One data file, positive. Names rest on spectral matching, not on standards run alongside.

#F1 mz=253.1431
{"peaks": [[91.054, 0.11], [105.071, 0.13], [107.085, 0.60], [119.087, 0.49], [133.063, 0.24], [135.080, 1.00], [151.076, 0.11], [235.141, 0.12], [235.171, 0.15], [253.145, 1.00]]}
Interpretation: C14H21O4+; most likely C14H20O4 as [M+H]+. No structure assigned. Observed at 0.5 min.
Possible structures for C14H20O4 [M+H]+ (probability): Cc1ccc(C2OCC(CO)(CO)CO2)cc1C 0.40; none of these 0.60
Assigned peaks: m/z 91.054 C7H7+ loss of C7H14O4; m/z 105.071 C8H9+ loss of C6H12O4; m/z 107.085 C8H11+ loss of C6H10O4; m/z 119.087 C9H11+ loss of C5H10O4; m/z 135.080 C9H11O+ loss of C5H10O3; m/z 151.076 C9H11O2+ loss of C5H10O2; m/z 253.145 C14H21O4+ (precursor)

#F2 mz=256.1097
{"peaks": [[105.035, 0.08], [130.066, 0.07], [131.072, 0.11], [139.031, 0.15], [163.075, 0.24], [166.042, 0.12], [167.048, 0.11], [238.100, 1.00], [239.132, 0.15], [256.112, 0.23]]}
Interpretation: Formula C13H18ClNO2, ion [M+H]+. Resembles Radafaxine (CC1NC(C)(C)COC1(O)c1cccc(Cl)c1) but not peak for peak; possibly an isomer. The isomer hydroxybupropion (CC(NC(C)(C)CO)C(=O)c1cccc(Cl)c1) fits about as well. (Organoheterocyclic compounds > Oxazinanes). Observed at 0.5 min.
Assigned peaks: m/z 130.066 C9H8N+ loss of C4H11ClO2; m/z 131.072 C9H9N+•; m/z 139.031 C8H8Cl+ loss of C5H11NO2; m/z 166.042 C9H9ClN+ loss of C4H10O2; m/z 238.100 C13H17ClNO+ loss of H2O; m/z 256.112 C13H19ClNO2+ (precursor)

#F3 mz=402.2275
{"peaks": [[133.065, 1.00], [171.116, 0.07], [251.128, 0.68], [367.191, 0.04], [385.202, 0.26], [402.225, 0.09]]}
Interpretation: Tentative composition C23H32NO5+. Observed at 0.9 min.
Assigned peaks: m/z 133.065 C9H9O+; m/z 171.116 C13H15+; m/z 251.128 C14H19O4+ loss of C9H13NO; m/z 367.191 C23H27O4+ loss of H2O + NH3; m/z 385.202 C23H29O5+ loss of NH3; m/z 402.225 C23H32NO5+ (precursor)

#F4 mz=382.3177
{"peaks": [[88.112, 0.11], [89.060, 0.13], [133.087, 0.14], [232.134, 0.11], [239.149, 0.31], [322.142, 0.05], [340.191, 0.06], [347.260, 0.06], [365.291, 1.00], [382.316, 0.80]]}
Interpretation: C19H44NO6+; most likely C19H40O6 as [M+NH4]+. No structure assigned. Observed at 0.9 min.
Possible structures for C19H40O6 [M+NH4]+ (probability): CC(C)CCCCCCOCCOCCOCCOCCOCCO 0.10; 3,6,9,12,15-Pentaoxatetracosan-1-ol, CCCCCCCCCOCCOCCOCCOCCOCCO 0.06; CCC(C)CCCCCOCCOCCOCCOCCOCCO 0.06; none of these 0.78
Assigned peaks: m/z 89.060 C4H9O2+; m/z 133.087 C6H13O3+; m/z 239.149 C10H23O6+ loss of C9H21N; m/z 365.291 C19H41O6+ loss of NH3; m/z 382.316 C19H44NO6+ (precursor)

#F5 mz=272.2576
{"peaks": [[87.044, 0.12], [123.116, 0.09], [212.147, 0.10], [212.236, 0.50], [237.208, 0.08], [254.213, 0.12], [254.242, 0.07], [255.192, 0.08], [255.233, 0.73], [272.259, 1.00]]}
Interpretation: Ion formula C16H34NO2+; adduct and structure open. Observed at 1.2 min.
Assigned peaks: m/z 87.044 C4H7O2+ loss of C12H27N; m/z 123.116 C9H15+ loss of C7H19NO2; m/z 255.233 C16H31O2+ loss of NH3; m/z 272.259 C16H34NO2+ (precursor)

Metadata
Source: Homo sapiens
Clinical group: healthy control
Treatment: peak exercise
Material: plasma
Method: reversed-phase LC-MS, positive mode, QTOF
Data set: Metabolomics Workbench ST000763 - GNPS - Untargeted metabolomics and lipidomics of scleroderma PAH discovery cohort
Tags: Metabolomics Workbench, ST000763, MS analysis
